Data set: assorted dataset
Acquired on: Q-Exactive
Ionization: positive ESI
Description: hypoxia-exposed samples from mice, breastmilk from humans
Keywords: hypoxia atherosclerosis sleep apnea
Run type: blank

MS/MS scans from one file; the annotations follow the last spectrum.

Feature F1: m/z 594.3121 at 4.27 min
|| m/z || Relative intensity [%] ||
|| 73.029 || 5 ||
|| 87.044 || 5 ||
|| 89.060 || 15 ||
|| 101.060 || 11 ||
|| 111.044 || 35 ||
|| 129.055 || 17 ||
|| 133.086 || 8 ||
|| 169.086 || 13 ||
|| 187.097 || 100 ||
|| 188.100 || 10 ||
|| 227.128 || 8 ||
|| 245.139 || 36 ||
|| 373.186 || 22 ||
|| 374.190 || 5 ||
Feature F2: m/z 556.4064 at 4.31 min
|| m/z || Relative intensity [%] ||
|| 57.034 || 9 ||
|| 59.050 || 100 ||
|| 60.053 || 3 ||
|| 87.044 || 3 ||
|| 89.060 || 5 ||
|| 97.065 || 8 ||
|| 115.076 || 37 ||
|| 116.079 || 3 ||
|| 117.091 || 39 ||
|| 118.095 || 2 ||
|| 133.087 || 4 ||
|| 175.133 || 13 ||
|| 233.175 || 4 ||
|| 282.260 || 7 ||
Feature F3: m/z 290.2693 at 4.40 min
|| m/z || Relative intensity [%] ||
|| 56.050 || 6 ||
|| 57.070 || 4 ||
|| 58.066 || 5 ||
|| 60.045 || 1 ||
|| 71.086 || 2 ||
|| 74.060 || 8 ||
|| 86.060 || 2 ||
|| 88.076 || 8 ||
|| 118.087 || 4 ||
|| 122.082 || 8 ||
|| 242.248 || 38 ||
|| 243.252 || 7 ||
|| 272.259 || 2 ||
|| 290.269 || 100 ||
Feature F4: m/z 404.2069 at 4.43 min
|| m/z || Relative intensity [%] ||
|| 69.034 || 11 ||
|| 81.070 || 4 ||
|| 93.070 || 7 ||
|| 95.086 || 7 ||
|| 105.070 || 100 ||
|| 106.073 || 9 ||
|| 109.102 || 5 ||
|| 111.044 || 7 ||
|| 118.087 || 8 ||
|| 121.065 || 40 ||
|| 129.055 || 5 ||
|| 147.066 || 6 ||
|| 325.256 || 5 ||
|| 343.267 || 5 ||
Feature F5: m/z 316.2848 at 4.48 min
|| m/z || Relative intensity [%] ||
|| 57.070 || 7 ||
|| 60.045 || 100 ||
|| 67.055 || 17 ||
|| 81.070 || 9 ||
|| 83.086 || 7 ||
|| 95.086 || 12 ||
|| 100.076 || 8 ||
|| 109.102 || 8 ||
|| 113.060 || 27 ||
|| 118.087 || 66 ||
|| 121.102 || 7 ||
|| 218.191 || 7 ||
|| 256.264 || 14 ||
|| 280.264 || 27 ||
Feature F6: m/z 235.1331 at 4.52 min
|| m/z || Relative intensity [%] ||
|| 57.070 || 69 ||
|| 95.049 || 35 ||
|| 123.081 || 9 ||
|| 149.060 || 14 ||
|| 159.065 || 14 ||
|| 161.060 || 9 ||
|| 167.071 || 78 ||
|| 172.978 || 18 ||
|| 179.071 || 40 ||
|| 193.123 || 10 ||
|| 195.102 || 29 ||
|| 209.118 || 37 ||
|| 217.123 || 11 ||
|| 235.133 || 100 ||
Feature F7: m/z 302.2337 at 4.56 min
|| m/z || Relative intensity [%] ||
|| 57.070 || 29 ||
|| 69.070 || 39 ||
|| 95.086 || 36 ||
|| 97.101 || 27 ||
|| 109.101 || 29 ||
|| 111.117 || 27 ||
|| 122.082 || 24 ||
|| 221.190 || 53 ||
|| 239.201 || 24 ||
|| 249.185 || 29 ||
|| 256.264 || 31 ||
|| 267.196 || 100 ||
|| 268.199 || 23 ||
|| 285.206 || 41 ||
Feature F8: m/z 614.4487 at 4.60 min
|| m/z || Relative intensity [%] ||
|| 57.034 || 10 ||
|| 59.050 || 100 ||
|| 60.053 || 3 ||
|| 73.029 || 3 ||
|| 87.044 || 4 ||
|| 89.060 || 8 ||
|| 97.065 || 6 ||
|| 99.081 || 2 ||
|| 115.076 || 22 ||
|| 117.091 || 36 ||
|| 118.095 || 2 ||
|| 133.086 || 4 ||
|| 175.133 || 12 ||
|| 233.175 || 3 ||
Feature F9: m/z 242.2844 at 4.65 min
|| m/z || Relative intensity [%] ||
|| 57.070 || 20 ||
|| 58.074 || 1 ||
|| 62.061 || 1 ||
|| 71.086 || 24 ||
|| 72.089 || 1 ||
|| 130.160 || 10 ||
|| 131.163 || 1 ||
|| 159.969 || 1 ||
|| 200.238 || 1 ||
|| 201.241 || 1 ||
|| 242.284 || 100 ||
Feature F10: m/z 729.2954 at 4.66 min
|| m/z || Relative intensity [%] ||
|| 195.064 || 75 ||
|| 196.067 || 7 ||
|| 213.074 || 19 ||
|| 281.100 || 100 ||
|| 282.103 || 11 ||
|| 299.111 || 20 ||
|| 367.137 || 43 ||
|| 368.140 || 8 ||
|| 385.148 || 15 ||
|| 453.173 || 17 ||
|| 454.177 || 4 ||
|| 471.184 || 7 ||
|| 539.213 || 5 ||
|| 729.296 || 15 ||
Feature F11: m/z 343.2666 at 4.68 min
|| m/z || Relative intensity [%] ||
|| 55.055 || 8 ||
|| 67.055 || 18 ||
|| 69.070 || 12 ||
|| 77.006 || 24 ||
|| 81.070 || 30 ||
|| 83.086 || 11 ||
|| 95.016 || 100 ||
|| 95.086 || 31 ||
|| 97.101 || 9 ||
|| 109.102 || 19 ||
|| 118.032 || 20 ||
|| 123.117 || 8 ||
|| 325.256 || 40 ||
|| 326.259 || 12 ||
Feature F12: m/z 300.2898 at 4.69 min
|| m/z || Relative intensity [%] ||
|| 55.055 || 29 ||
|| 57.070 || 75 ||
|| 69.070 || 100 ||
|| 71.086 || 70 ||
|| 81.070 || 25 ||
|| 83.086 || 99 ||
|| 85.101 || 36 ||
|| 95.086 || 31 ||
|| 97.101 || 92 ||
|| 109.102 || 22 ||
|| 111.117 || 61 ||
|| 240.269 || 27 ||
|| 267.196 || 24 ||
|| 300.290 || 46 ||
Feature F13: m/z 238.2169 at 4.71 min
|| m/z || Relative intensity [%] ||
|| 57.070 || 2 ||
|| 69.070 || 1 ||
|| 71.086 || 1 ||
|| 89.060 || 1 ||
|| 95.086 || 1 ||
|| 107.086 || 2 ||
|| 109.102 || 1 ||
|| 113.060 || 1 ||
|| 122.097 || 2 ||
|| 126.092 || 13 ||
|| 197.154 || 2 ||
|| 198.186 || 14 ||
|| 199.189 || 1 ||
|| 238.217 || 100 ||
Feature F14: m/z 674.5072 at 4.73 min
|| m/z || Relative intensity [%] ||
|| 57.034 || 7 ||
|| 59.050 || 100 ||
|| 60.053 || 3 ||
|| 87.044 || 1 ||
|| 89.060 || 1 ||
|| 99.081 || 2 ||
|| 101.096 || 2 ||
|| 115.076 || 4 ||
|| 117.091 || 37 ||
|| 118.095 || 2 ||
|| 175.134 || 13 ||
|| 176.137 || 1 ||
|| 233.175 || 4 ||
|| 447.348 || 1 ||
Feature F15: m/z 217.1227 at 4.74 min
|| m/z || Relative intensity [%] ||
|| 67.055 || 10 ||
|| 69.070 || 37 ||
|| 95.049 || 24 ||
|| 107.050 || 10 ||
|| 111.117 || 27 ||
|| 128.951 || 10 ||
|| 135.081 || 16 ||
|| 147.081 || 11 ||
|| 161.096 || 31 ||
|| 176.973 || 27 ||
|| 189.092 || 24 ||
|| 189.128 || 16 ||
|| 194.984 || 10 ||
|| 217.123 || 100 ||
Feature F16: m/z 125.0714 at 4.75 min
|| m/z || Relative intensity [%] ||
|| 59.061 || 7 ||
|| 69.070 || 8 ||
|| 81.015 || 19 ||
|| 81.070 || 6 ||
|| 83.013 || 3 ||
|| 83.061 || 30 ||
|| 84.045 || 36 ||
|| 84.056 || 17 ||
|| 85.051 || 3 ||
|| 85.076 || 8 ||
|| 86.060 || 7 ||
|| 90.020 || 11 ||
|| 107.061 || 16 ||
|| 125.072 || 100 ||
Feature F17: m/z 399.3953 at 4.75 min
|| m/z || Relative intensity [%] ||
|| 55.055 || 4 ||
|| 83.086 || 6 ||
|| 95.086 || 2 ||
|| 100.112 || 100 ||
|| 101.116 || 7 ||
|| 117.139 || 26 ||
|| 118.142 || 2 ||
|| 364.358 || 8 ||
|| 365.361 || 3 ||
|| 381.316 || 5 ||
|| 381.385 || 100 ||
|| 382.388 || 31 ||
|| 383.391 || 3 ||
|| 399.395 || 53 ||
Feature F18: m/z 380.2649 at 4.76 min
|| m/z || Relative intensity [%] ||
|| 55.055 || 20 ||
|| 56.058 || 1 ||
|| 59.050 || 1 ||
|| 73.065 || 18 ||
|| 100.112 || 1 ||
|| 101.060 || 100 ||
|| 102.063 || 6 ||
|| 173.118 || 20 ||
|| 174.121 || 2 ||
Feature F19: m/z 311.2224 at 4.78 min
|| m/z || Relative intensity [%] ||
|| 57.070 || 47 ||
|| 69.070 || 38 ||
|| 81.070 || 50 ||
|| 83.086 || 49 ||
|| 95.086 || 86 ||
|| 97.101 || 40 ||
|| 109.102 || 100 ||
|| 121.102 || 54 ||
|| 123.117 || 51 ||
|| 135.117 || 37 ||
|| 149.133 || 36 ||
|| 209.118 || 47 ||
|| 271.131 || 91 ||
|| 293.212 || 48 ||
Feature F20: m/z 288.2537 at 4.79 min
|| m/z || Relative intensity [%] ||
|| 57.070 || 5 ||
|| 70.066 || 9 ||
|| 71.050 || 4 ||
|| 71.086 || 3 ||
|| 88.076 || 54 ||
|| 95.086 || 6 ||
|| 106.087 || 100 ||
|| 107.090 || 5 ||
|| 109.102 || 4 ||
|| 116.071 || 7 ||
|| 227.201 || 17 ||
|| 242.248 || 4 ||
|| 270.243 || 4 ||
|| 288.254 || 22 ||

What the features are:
F1 (594.3121): Ion C27H48NO13+, likely [M+NH4]+ of C27H44O13; structure open. Likely class: Carboxylic acids and derivatives.
Fragment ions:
- 73.029 C3H5O2+
- 87.044 C4H7O2+
- 89.060 C4H9O2+
- 101.060 C5H9O2+
- 111.044 C6H7O2+
- 129.055 C6H9O3+
- 133.086 C6H13O3+
- 169.086 C9H13O3+
- 187.097 C9H15O4+
- 227.128 C12H19O4+
- 245.139 C12H21O5+
- 373.186 C18H29O8+
F2 (556.4064): Ion C27H58NO10+, likely [M+NH4]+ of C27H54O10; structure open. Likely class: Organooxygen compounds.
Structure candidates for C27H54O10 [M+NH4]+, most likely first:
- CC(O)COC(C)COC(C)COC(C)COC(C)COC(C)COC(C)COC(C)COCC1CO1 (in silico), p=11%
- CC(CO)OCC(C)OCC(C)OCC(C)OCC(C)OCC(C)OCC(C)OCC(C)OCC1CO1 (in silico), p=3%
- none of these, p=86%
Fragment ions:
- 57.034 C3H5O+
- 59.050 C3H7O+
- 89.060 C4H9O2+
- 97.065 C6H9O+
- 115.076 C6H11O2+
- 117.091 C6H13O2+
- 175.133 C9H19O3+
- 233.175 C12H25O4+
F3 (290.2693): Ion formula C16H36NO3+; adduct and structure open. Likely class: Organonitrogen compounds.
Fragment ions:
- 56.050 C3H6N+
- 57.070 C4H9+
- 58.066 C3H8N+
- 71.086 C5H11+
- 74.060 C3H8NO+
- 86.060 C4H8NO+
- 88.076 C4H10NO+
- 118.087 C5H12NO2+
- 122.082 C4H12NO3+
- 242.248 C15H32NO+
- 272.259 C16H34NO2+
- 290.269 precursor
F4 (404.2069): Ion C22H30NO6+, likely [M+NH4]+ of C22H26O6; structure open.
Structure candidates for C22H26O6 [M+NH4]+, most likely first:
- Cc1ccc(C2OC3COC(c4ccc(C)cc4)OC3C(C(O)CO)O2)cc1, p=47%
- Cc1ccc(C2OCC(C(O)C(O)C3COC(c4ccc(C)cc4)O3)O2)cc1, p=9%
- Cc1ccccc1C1OC2COC(c3ccccc3C)OC2C(C(O)CO)O1, p=4%
- Cc1ccc(C2OCC(C3OC(c4ccc(C)cc4)OC3C(O)CO)O2)cc1, p=3%
- none of these, p=37%
Fragment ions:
- 69.034 C4H5O+
- 81.070 C6H9+
- 93.070 C7H9+
- 95.086 C7H11+
- 105.070 C8H9+
- 109.102 C8H13+
- 111.044 C6H7O2+
- 121.065 C8H9O+
- 129.055 C6H9O3+
- 147.066 C6H11O4+
F5 (316.2848): Ion formula C18H38NO3+; adduct and structure open.
Fragment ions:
- 57.070 C4H9+
- 60.045 C2H6NO+
- 67.055 C5H7+
- 81.070 C6H9+
- 83.086 C6H11+
- 95.086 C7H11+
- 100.076 C5H10NO+
- 109.102 C8H13+
- 113.060 C6H9O2+
- 118.087 C5H12NO2+
- 121.102 C9H13+
- 218.191 C15H24N+
- 256.264 C16H34NO+
- 280.264 C18H34NO+
F6 (235.1331): Ion formula C14H19O3+; adduct and structure open.
Fragment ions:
- 57.070 C4H9+
- 95.049 C6H7O+
- 123.081 C8H11O+
- 149.060 C9H9O2+
- 161.060 C10H9O2+
- 167.071 C9H11O3+
- 179.071 C10H11O3+
- 193.123 C12H17O2+
- 195.102 C11H15O3+
- 209.118 C12H17O3+
- 217.123 C14H17O2+
- 235.133 precursor
F7 (302.2337): Ion formula C16H32NO4+; adduct and structure open.
Fragment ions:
- 57.070 C4H9+
- 69.070 C5H9+
- 95.086 C7H11+
- 97.101 C7H13+
- 109.101 C8H13+
- 111.117 C8H15+
- 221.190 C15H25O+
- 239.201 C15H27O2+
- 249.185 C16H25O2+
- 267.196 C16H27O3+
- 285.206 C16H29O4+
F8 (614.4487): Ion C30H64NO11+, likely [M+NH4]+ of C30H60O11; structure open. Likely class: Organooxygen compounds.
Structure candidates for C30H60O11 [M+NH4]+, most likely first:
- CC(O)COC(C)COC(C)COC(C)COC(C)COC(C)COC(C)COC(C)COC(C)COCC1CO1 (in silico), p=16%
- CC(CO)OCC(C)OCC(C)OCC(C)OCC(C)OCC(C)OCC(C)OCC(C)OCC(C)OCC1CO1 (in silico), p=6%
- none of these, p=78%
Fragment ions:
- 57.034 C3H5O+
- 59.050 C3H7O+
- 89.060 C4H9O2+
- 97.065 C6H9O+
- 115.076 C6H11O2+
- 117.091 C6H13O2+
- 133.086 C6H13O3+
- 175.133 C9H19O3+
F9 (242.2844): Ion formula C16H36N+; adduct and structure open. Likely class: Organonitrogen compounds.
Fragment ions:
- 57.070 C4H9+
- 71.086 C5H11+
- 130.160 C8H20N+
- 242.284 precursor
F10 (729.2954): Ion C32H50NaO17+, likely [M+Na]+ of C32H50O17; structure open. Likely class: Carboxylic acids and derivatives.
Structure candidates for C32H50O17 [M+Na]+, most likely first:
- CC(O)CC(=O)OC(C)CC(=O)OC(C)CC(=O)OC(C)CC(=O)OC(C)CC(=O)OC(C)CC(=O)OC(C)CC(=O)OC(C)CC(=O)O (in silico), p=23%
- none of these, p=77%
Fragment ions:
- 195.064 C8H12NaO4+
- 213.074 C8H14NaO5+
- 281.100 C12H18NaO6+
- 299.111 C12H20NaO7+
- 367.137 C16H24NaO8+
- 385.148 C16H26NaO9+
- 453.173 C20H30NaO10+
- 471.184 C20H32NaO11+
- 729.296 precursor
F11 (343.2666): Tentative composition C20H39O2S+.
Fragment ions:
- 55.055 C4H7+
- 67.055 C5H7+
- 69.070 C5H9+
- 77.006 C2H5OS+
- 81.070 C6H9+
- 83.086 C6H11+
- 95.016 C2H7O2S+
- 95.086 C7H11+
- 97.101 C7H13+
- 109.102 C8H13+
- 123.117 C9H15+
- 325.256 C20H37OS+
F12 (300.2898): Ion formula C18H38NO2+; adduct and structure open.
Fragment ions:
- 55.055 C4H7+
- 57.070 C4H9+
- 69.070 C5H9+
- 71.086 C5H11+
- 81.070 C6H9+
- 83.086 C6H11+
- 85.101 C6H13+
- 95.086 C7H11+
- 97.101 C7H13+
- 109.102 C8H13+
- 111.117 C8H15+
- 240.269 C16H34N+
- 300.290 precursor
F13 (238.2169): Ion C15H28NO+, likely [M+H]+ of C15H27NO; structure open.
Fragment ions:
- 57.070 C4H9+
- 69.070 C5H9+
- 71.086 C5H11+
- 95.086 C7H11+
- 107.086 C8H11+
- 109.102 C8H13+
- 122.097 C8H12N+
- 126.092 C7H12NO+
- 198.186 C12H24NO+
- 238.217 precursor
F14 (674.5072): C33H68O12, seen as [M+NH4]+; assigned to PPG (11), CC(O)COC(C)COC(C)COC(C)COC(C)COC(C)COC(C)COC(C)COC(C)COC(C)COC(C)CO. Likely class: Organooxygen compounds.
Structure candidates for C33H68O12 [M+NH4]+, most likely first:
- PPG (11), CC(O)COC(C)COC(C)COC(C)COC(C)COC(C)COC(C)COC(C)COC(C)COC(C)COC(C)CO, p=94%
- none of these, p=6%
Fragment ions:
- 57.034 C3H5O+
- 59.050 C3H7O+
- 117.091 C6H13O2+
- 175.134 C9H19O3+
F15 (217.1227): Ion formula C14H17O2+; adduct and structure open.
Fragment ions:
- 67.055 C5H7+
- 69.070 C5H9+
- 95.049 C6H7O+
- 107.050 C7H7O+
- 135.081 C9H11O+
- 147.081 C10H11O+
- 161.096 C11H13O+
- 189.092 C12H13O2+
- 189.128 C13H17O+
- 217.123 precursor
F16 (125.0714): Ion formula C6H9N2O+; adduct and structure open.
Fragment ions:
- 59.061 C2H7N2+
- 69.070 C5H9+
- 83.061 C4H7N2+
- 84.045 C4H6NO+
- 86.060 C4H8NO+
- 107.061 C6H7N2+
- 125.072 precursor
F17 (399.3953): Ion C24H51N2O2+, likely [M+H]+ of C24H50N2O2; structure open. Likely class: Fatty Acyls.
Structure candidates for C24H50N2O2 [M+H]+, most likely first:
- N-(6-aminohexyl)-12-hydroxyoctadecanamide, CCCCCCC(O)CCCCCCCCCCC(=O)NCCCCCCN, p=30%
- CCCCCCCCCCCCCCCC(O)CC(=O)NCCCCCCN (in silico), p=4%
- CCCCCCCCC(O)CCCCCCCCC(=O)NCCCCCCN (in silico), p=3%
- none of these, p=63%
Fragment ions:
- 83.086 C6H11+
- 100.112 C6H14N+
- 117.139 C6H17N2+
- 364.358 C24H46NO+
- 381.385 C24H49N2O+
- 399.395 precursor
F18 (380.2649): Tentative composition C18H38NO7+.
Fragment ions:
- 55.055 C4H7+
- 73.065 C4H9O+
- 101.060 C5H9O2+
- 173.118 C9H17O3+
F19 (311.2224): Ion formula C18H31O4+; adduct and structure open.
Fragment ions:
- 57.070 C4H9+
- 69.070 C5H9+
- 81.070 C6H9+
- 83.086 C6H11+
- 95.086 C7H11+
- 97.101 C7H13+
- 109.102 C8H13+
- 121.102 C9H13+
- 123.117 C9H15+
- 135.117 C10H15+
- 149.133 C11H17+
- 209.118 C12H17O3+
- 293.212 C18H29O3+
F20 (288.2537): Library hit: Lauryl diethanolamide; C16H33NO3; [M+H]+; CCCCCCCCCCCC(=O)N(CCO)CCO. Chain, branch and double-bond positions are not determined. Belongs to Fatty Acyls.
Fragment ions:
- 57.070 C4H9+
- 70.066 C4H8N+
- 71.086 C5H11+
- 88.076 C4H10NO+
- 95.086 C7H11+
- 106.087 C4H12NO2+
- 109.102 C8H13+
- 227.201 C14H27O2+
- 270.243 C16H32NO2+
- 288.254 precursor
